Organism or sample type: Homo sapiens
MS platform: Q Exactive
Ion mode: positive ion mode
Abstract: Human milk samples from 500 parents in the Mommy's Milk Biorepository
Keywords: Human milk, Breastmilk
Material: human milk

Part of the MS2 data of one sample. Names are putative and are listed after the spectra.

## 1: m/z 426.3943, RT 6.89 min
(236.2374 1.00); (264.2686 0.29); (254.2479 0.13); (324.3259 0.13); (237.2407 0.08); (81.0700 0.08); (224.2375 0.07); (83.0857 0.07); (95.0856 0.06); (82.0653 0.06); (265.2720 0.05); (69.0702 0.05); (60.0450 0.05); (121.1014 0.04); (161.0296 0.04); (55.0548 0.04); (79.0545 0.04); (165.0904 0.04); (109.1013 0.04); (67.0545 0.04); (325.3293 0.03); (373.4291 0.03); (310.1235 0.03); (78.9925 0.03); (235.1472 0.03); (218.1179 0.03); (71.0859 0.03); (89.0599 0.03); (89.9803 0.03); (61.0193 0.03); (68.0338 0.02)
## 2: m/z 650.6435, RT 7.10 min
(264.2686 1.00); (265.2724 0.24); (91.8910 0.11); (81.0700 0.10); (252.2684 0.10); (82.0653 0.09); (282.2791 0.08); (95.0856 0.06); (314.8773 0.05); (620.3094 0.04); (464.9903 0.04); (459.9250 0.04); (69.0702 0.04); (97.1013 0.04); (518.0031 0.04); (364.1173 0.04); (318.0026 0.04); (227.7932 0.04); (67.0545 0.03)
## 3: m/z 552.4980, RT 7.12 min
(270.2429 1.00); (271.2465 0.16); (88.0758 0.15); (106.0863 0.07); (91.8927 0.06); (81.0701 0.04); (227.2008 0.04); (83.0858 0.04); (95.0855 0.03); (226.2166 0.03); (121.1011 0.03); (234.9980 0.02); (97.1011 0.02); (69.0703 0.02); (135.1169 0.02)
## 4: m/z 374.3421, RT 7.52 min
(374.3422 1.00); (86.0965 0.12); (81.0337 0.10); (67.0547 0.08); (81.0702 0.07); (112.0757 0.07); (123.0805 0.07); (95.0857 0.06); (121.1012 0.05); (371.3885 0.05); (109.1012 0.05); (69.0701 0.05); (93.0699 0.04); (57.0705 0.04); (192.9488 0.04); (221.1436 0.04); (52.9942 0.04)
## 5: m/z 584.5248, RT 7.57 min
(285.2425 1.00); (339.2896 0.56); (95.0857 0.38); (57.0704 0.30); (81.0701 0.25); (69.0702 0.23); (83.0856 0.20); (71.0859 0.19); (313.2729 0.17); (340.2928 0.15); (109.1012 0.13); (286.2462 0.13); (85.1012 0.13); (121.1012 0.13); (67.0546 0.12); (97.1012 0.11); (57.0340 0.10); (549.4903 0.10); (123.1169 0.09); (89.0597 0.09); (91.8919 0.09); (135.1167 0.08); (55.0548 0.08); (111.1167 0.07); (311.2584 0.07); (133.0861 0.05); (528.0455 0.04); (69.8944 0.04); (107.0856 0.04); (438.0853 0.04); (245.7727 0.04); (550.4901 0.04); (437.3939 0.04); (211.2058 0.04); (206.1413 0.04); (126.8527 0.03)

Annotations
1 (426.3943): C26H52NO3+; most likely C26H51NO3 as [M+H]+. No structure assigned. Likely class: Sphingolipids.
Peak formulas, by exact mass: 55.0548 C4H7+ | 60.0450 C2H6NO+ | 69.0702 C5H9+ | 79.0545 C6H7+ | 81.0700 C6H9+ | 82.0653 C5H8N+ | 83.0857 C6H11+ | 95.0856 C7H11+ | 121.1014 C9H13+ | 165.0904 C10H13O2+ | 224.2375 C15H30N+ | 236.2374 C16H30N+ | 254.2479 C16H32NO+ | 264.2686 C18H34N+ | 324.3259 C21H42NO+
2 (650.6435): Level 3: Cer 18:1;O2/24:0 | C42H83NO3 | [M+H]+.
Peak formulas, by exact mass: 69.0702 C5H9+ | 81.0700 C6H9+ | 82.0653 C5H8N+ | 95.0856 C7H11+ | 252.2684 C17H34N+ | 264.2686 C18H34N+ | 282.2791 C18H36NO+
3 (552.4980): The ion is C34H66NO4+.
Peak formulas, by exact mass: 81.0701 C6H9+ | 88.0758 C4H10NO+ | 106.0863 C4H12NO2+ | 227.2008 C14H27O2+ | 270.2429 C16H32NO2+
4 (374.3421): Best ion formula, uncertain: C25H44NO+.
Peak formulas, by exact mass: 57.0705 C4H9+ | 67.0547 C5H7+ | 69.0701 C5H9+ | 81.0337 C5H5O+ | 81.0702 C6H9+ | 86.0965 C5H12N+ | 93.0699 C7H9+ | 95.0857 C7H11+ | 109.1012 C8H13+ | 112.0757 C6H10NO+ | 121.1012 C9H13+ | 123.0805 C8H11O+ | 374.3422 precursor
5 (584.5248): DG 14:0_18:1, C35H66O5, [M+NH4]+; diacylglycerol by its class-specific fragments.
Peak formulas, by exact mass: 55.0548 C4H7+ | 57.0340 C3H5O+ | 57.0704 C4H9+ | 67.0546 C5H7+ | 69.0702 C5H9+ | 71.0859 C5H11+ | 81.0701 C6H9+ | 83.0856 C6H11+ | 85.1012 C6H13+ | 95.0857 C7H11+ | 97.1012 C7H13+ | 107.0856 C8H11+ | 109.1012 C8H13+ | 111.1167 C8H15+ | 121.1012 C9H13+ | 123.1169 C9H15+ | 135.1167 C10H15+ | 285.2425 C17H33O3+ | 311.2584 C19H35O3+ | 339.2896 C21H39O3+
